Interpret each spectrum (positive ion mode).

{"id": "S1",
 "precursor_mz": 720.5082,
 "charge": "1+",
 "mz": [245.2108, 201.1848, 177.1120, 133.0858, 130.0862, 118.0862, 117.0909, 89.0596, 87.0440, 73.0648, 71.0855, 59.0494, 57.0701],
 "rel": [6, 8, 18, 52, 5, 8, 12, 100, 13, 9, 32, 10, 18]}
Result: C34H74NO14+; most likely C34H70O14 as [M+NH4]+. No structure assigned. Confidence 0.93. tR 5.8 min.
Ranked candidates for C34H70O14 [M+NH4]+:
- 0.43 CCCCCCCCOCCOCCOCCOCCOCCOCCOCCOCCOCCOCCOCCOCCOCCO
- 0.57 something else
Assigned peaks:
- 57.0701 = C4H9+
- 59.0494 = C3H7O+
- 71.0855 = C5H11+
- 73.0648 = C4H9O+
- 87.0440 = C4H7O2+
- 89.0596 = C4H9O2+
- 117.0909 = C6H13O2+
- 177.1120 = C8H17O4+
- 201.1848 = C12H25O2+
- 245.2108 = C14H29O3+

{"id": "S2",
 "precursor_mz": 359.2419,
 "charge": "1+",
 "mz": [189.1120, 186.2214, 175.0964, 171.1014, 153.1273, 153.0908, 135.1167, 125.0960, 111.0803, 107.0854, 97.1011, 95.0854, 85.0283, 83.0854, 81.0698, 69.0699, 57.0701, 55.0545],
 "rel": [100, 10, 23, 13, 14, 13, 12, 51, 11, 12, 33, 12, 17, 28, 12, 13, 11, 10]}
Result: C19H35O6+; most likely C19H34O6 as [M+H]+. No structure assigned. Confidence 0.97. tR 5.8 min.
Assigned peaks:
- 55.0545 = C4H7+
- 57.0701 = C4H9+
- 69.0699 = C5H9+
- 81.0698 = C6H9+
- 83.0854 = C6H11+
- 85.0283 = C4H5O2+
- 95.0854 = C7H11+
- 97.1011 = C7H13+
- 107.0854 = C8H11+
- 111.0803 = C7H11O+
- 125.0960 = C8H13O+
- 135.1167 = C10H15+
- 153.0908 = C9H13O2+
- 153.1273 = C10H17O+
- 171.1014 = C9H15O3+
- 175.0964 = C8H15O4+
- 189.1120 = C9H17O4+

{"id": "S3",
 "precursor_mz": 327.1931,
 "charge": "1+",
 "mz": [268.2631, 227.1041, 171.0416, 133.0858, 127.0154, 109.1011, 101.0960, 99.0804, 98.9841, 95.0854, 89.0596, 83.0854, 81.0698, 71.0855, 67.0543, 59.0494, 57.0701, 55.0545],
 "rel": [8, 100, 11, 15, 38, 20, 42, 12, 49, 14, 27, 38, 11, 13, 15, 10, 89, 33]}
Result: C14H32O6P+; most likely C14H31O6P as [M+H]+. No structure assigned. Confidence 0.94. tR 5.9 min.
Ranked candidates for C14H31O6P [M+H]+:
- 0.12 CCCCOCCOP(=O)(OCC)OCCOCCCC (in silico)
- 0.88 something else
Assigned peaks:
- 55.0545 = C4H7+
- 57.0701 = C4H9+
- 59.0494 = C3H7O+
- 67.0543 = C5H7+
- 71.0855 = C5H11+
- 81.0698 = C6H9+
- 83.0854 = C6H11+
- 89.0596 = C4H9O2+
- 95.0854 = C7H11+
- 98.9841 = H4O4P+
- 99.0804 = C6H11O+
- 101.0960 = C6H13O+
- 109.1011 = C8H13+
- 127.0154 = C2H8O4P+
- 171.0416 = C4H12O5P+
- 227.1041 = C8H20O5P+

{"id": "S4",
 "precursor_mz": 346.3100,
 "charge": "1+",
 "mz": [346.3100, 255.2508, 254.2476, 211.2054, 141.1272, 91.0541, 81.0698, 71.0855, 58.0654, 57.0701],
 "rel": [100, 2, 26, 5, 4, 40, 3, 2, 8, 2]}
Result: C23H40NO+; most likely C23H40NO as [M]+. No structure assigned. Confidence 0.95. tR 5.9 min.
Ranked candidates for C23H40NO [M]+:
- 0.11 CC(=O)CCCCCCCCCCCC[N+](C)(C)Cc1ccccc1
- 0.89 something else
Assigned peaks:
- 57.0701 = C4H9+
- 58.0654 = C3H8N+
- 71.0855 = C5H11+
- 81.0698 = C6H9+
- 91.0541 = C7H7+
- 141.1272 = C9H17O+
- 211.2054 = C14H27O+
- 254.2476 = C16H32NO+ loss of C7H8
- 346.3100 = C23H40NO+ (precursor)

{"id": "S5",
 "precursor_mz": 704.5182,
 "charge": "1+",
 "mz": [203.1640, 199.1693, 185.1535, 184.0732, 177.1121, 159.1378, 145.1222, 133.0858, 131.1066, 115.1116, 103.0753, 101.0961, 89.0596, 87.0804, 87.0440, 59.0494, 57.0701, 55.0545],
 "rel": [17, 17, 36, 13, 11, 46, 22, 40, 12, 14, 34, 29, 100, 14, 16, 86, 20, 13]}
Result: C34H74NO13+; most likely C34H70O13 as [M+NH4]+. No structure assigned. Confidence 0.93. tR 5.9 min.
Assigned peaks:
- 55.0545 = C4H7+
- 57.0701 = C4H9+
- 59.0494 = C3H7O+
- 87.0440 = C4H7O2+
- 87.0804 = C5H11O+
- 89.0596 = C4H9O2+
- 101.0961 = C6H13O+
- 103.0753 = C5H11O2+
- 115.1116 = C7H15O+
- 131.1066 = C7H15O2+
- 145.1222 = C8H17O2+
- 159.1378 = C9H19O2+
- 177.1121 = C8H17O4+
- 184.0732 = C9H12O4+•
- 185.1535 = C11H21O2+
- 199.1693 = C12H23O2+
- 203.1640 = C11H23O3+

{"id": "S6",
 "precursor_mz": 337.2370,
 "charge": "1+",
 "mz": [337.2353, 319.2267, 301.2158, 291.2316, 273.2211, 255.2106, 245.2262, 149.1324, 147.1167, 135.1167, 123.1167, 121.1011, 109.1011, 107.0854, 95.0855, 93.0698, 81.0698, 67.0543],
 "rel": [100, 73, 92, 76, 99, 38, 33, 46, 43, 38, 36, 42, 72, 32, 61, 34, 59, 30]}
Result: C20H33O4+; most likely C20H32O4 as [M+H]+. No structure assigned. Confidence 0.81. tR 5.9 min.
Assigned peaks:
- 67.0543 = C5H7+
- 81.0698 = C6H9+
- 93.0698 = C7H9+
- 95.0855 = C7H11+
- 107.0854 = C8H11+
- 109.1011 = C8H13+
- 121.1011 = C9H13+
- 123.1167 = C9H15+
- 135.1167 = C10H15+
- 147.1167 = C11H15+
- 149.1324 = C11H17+
- 245.2262 = C18H29+ loss of C2H4O4
- 255.2106 = C19H27+ loss of CH6O4
- 273.2211 = C19H29O+ loss of CH2O2 + H2O
- 291.2316 = C19H31O2+ loss of CH2O2
- 301.2158 = C20H29O2+ loss of 2 H2O
- 319.2267 = C20H31O3+ loss of H2O
- 337.2353 = C20H33O4+ (precursor)

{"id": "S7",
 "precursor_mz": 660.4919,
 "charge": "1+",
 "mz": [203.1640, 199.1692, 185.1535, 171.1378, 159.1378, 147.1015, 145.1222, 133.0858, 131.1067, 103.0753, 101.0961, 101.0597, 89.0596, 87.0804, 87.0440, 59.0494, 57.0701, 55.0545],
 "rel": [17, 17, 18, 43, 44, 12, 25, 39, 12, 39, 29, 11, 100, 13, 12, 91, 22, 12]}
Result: C32H70NO12+; most likely C32H66O12 as [M+NH4]+. No structure assigned. Confidence 0.96. tR 5.9 min.
Assigned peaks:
- 55.0545 = C4H7+
- 57.0701 = C4H9+
- 59.0494 = C3H7O+
- 87.0440 = C4H7O2+
- 87.0804 = C5H11O+
- 89.0596 = C4H9O2+
- 101.0597 = C5H9O2+
- 101.0961 = C6H13O+
- 103.0753 = C5H11O2+
- 131.1067 = C7H15O2+
- 145.1222 = C8H17O2+
- 147.1015 = C7H15O3+
- 159.1378 = C9H19O2+
- 171.1378 = C10H19O2+
- 185.1535 = C11H21O2+
- 199.1692 = C12H23O2+
- 203.1640 = C11H23O3+

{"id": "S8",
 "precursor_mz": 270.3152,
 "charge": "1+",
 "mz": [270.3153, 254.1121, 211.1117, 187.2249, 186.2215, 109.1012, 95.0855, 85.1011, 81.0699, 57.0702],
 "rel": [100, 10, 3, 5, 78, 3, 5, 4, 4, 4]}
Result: Composition C18H40N+; not identified further. Confidence 0.98. tR 6.0 min.
Assigned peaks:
- 57.0702 = C4H9+
- 85.1011 = C6H13+
- 186.2215 = C12H28N+ loss of C6H12
- 270.3153 = C18H40N+ (precursor)

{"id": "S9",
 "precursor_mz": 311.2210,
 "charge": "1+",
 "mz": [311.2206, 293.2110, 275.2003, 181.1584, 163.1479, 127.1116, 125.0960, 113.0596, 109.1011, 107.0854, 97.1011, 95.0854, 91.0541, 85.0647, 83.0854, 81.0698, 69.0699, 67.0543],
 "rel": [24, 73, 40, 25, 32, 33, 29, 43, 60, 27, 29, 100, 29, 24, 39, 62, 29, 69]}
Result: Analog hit: FA 18:2;O | [M+H]+ | delta +13.9793 | +O -H2. (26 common, 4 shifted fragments) Formula C18H30O4, [M+H]+. The formula is firmer than the structure. tR 6.0 min.
Assigned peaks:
- 67.0543 = C5H7+
- 69.0699 = C5H9+
- 81.0698 = C6H9+
- 83.0854 = C6H11+
- 85.0647 = C5H9O+
- 91.0541 = C7H7+
- 95.0854 = C7H11+
- 97.1011 = C7H13+
- 107.0854 = C8H11+
- 109.1011 = C8H13+
- 113.0596 = C6H9O2+
- 125.0960 = C8H13O+
- 163.1479 = C12H19+
- 275.2003 = C18H27O2+ loss of 2 H2O
- 293.2110 = C18H29O3+ loss of H2O
- 311.2206 = C18H31O4+ (precursor)

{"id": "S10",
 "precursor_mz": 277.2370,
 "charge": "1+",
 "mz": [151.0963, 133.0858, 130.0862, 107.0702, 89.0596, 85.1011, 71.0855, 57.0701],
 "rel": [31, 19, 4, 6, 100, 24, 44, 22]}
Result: Composition C15H33O4+; not identified further. Confidence 1.00. tR 6.0 min.
Assigned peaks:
- 57.0701 = C4H9+
- 71.0855 = C5H11+
- 85.1011 = C6H13+
- 107.0702 = C4H11O3+
- 151.0963 = C6H15O4+

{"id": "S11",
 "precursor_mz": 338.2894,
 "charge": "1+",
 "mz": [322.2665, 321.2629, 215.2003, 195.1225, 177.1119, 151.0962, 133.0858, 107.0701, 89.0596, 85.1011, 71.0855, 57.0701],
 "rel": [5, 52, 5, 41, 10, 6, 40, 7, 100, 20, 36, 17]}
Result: C17H40NO5+; most likely C17H36O5 as [M+NH4]+. No structure assigned. Class: Organooxygen compounds. Confidence 1.00. tR 6.1 min.
Ranked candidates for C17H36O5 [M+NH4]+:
- 0.29 2-[2-[2-(2-nonoxyethoxy)ethoxy]ethoxy]ethanol, CCCCCCCCCOCCOCCOCCOCCO
- 0.18 2-[2-[2-[2-(7-methyloctoxy)ethoxy]ethoxy]ethoxy]ethanol, CC(C)CCCCCCOCCOCCOCCOCCO
- 0.09 2-[2-[2-[2-(6-methyloctoxy)ethoxy]ethoxy]ethoxy]ethanol, CCC(C)CCCCCOCCOCCOCCOCCO
- 0.44 something else
Assigned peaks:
- 57.0701 = C4H9+
- 71.0855 = C5H11+
- 85.1011 = C6H13+
- 107.0701 = C4H11O3+
- 151.0962 = C6H15O4+
- 195.1225 = C8H19O5+
- 321.2629 = C17H37O5+ loss of NH3

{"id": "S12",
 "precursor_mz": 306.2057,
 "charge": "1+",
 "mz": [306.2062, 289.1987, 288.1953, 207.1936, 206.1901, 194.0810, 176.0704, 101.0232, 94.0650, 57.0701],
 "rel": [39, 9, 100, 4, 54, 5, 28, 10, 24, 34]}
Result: C18H28NO3+; most likely C18H27NO3 as [M+H]+. No structure assigned. Class: Benzene and substituted derivatives. Confidence 0.99. tR 6.1 min.
Ranked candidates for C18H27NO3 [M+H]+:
- 0.19 CCCCCCCCc1ccc(NC(=O)CCC(=O)O)cc1 (in silico)
- 0.04 4-(3,5-ditert-butylanilino)-4-oxobutanoic acid, CC(C)(C)c1cc(NC(=O)CCC(=O)O)cc(C(C)(C)C)c1
- 0.77 something else
Assigned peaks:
- 57.0701 = C4H9+
- 94.0650 = C6H8N+
- 101.0232 = C4H5O3+
- 176.0704 = C10H10NO2+
- 194.0810 = C10H12NO3+
- 206.1901 = C14H24N+
- 288.1953 = C18H26NO2+ loss of H2O
- 306.2062 = C18H28NO3+ (precursor)

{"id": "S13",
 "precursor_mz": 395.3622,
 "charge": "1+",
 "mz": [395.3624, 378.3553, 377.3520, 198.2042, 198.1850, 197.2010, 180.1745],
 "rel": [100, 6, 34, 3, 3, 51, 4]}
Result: Tentative composition C24H47N2O2+. Confidence 0.78. tR 6.1 min.
Assigned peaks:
- 180.1745 = C12H22N+
- 197.2010 = C12H25N2+
- 198.1850 = C12H24NO+
- 377.3520 = C24H45N2O+ loss of H2O
- 395.3624 = C24H47N2O2+ (precursor)

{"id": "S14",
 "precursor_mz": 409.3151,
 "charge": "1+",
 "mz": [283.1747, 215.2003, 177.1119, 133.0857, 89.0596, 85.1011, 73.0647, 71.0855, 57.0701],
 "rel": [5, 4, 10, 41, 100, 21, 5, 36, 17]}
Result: C21H45O7+; most likely C21H44O7 as [M+H]+. No structure assigned. Class: Organooxygen compounds. Confidence 0.96. tR 6.1 min.
Ranked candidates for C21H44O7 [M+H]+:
- 0.49 CCCCCCCCCOCCOCCOCCOCCOCCOCCO
- 0.51 something else
Assigned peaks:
- 57.0701 = C4H9+
- 71.0855 = C5H11+
- 73.0647 = C4H9O+
- 85.1011 = C6H13+
- 89.0596 = C4H9O2+
- 177.1119 = C8H17O4+
- 215.2003 = C13H27O2+
- 283.1747 = C12H27O7+

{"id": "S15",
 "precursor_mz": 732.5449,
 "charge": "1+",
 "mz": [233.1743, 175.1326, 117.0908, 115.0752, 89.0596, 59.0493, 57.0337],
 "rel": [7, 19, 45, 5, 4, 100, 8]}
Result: [M+NH4]+ of C36H74O13: PPG (12), CC(O)COC(C)COC(C)COC(C)COC(C)COC(C)COC(C)COC(C)COC(C)COC(C)COC(C)COC(C)CO. Confidence 0.95. tR 6.1 min.
Ranked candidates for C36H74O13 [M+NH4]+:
- 0.95 PPG (12), CC(O)COC(C)COC(C)COC(C)COC(C)COC(C)COC(C)COC(C)COC(C)COC(C)COC(C)COC(C)CO
- 0.05 something else
Assigned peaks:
- 57.0337 = C3H5O+
- 59.0493 = C3H7O+
- 89.0596 = C4H9O2+
- 115.0752 = C6H11O2+
- 117.0908 = C6H13O2+
- 175.1326 = C9H19O3+
- 233.1743 = C12H25O4+

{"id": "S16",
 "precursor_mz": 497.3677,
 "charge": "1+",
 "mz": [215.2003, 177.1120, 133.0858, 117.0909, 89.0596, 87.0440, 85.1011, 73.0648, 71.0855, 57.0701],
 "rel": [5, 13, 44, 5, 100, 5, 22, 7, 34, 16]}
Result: Composition C25H53O9+; not identified further. Confidence 0.99. tR 6.1 min.
Assigned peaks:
- 57.0701 = C4H9+
- 71.0855 = C5H11+
- 73.0648 = C4H9O+
- 85.1011 = C6H13+
- 87.0440 = C4H7O2+
- 89.0596 = C4H9O2+
- 117.0909 = C6H13O2+
- 177.1120 = C8H17O4+
- 215.2003 = C13H27O2+

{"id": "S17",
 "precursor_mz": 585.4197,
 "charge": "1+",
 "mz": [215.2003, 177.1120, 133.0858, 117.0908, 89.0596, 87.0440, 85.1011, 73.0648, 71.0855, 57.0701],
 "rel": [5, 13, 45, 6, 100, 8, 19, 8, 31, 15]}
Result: Composition C29H61O11+; not identified further. Confidence 0.99. tR 6.1 min.
Assigned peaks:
- 57.0701 = C4H9+
- 71.0855 = C5H11+
- 73.0648 = C4H9O+
- 85.1011 = C6H13+
- 87.0440 = C4H7O2+
- 89.0596 = C4H9O2+
- 117.0908 = C6H13O2+
- 177.1120 = C8H17O4+
- 215.2003 = C13H27O2+

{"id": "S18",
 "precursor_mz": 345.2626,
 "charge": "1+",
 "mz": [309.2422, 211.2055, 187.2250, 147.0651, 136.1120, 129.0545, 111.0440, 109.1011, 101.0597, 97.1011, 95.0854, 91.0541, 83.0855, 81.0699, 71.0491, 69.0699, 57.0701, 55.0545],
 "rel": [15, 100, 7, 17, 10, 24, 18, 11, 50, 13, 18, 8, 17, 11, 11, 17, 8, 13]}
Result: C19H37O5+; most likely C19H36O5 as [M+H]+. No structure assigned. Confidence 0.95. tR 6.2 min.
Assigned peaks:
- 55.0545 = C4H7+
- 57.0701 = C4H9+
- 69.0699 = C5H9+
- 71.0491 = C4H7O+
- 81.0699 = C6H9+
- 83.0855 = C6H11+
- 91.0541 = C7H7+
- 95.0854 = C7H11+
- 97.1011 = C7H13+
- 101.0597 = C5H9O2+
- 109.1011 = C8H13+
- 111.0440 = C6H7O2+
- 129.0545 = C6H9O3+
- 147.0651 = C6H11O4+
- 211.2055 = C14H27O+
- 309.2422 = C19H33O3+ loss of 2 H2O

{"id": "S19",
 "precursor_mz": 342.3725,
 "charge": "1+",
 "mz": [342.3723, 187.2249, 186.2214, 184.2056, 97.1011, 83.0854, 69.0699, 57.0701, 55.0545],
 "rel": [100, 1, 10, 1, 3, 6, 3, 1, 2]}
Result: Composition C22H48NO+; not identified further. Confidence 0.99. tR 6.2 min.
Assigned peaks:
- 55.0545 = C4H7+
- 57.0701 = C4H9+
- 69.0699 = C5H9+
- 83.0854 = C6H11+
- 97.1011 = C7H13+
- 184.2056 = C12H26N+
- 186.2214 = C12H28N+
- 342.3723 = C22H48NO+ (precursor)

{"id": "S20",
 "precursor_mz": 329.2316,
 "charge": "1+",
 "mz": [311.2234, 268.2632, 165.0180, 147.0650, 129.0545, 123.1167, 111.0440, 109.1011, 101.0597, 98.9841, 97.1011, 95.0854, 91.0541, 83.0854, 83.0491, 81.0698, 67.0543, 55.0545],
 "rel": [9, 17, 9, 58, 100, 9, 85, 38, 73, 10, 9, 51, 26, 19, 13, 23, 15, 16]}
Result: Composition C18H33O5+; not identified further. Confidence 0.98. tR 6.2 min.
Assigned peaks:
- 55.0545 = C4H7+
- 67.0543 = C5H7+
- 81.0698 = C6H9+
- 83.0491 = C5H7O+
- 83.0854 = C6H11+
- 91.0541 = C7H7+
- 95.0854 = C7H11+
- 97.1011 = C7H13+
- 101.0597 = C5H9O2+
- 109.1011 = C8H13+
- 111.0440 = C6H7O2+
- 123.1167 = C9H15+
- 129.0545 = C6H9O3+
- 147.0650 = C6H11O4+

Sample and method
Source given for the study: built environment
Acquired on: Q Exactive
Study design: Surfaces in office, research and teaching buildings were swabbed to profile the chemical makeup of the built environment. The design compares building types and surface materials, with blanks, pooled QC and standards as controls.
Sample metadata: extract: 50% ethanol; method: C18 positive ESI Q Exactive Plus; setting: research building; material: linoleum surface swab; surface location: elevatorFloor
Project: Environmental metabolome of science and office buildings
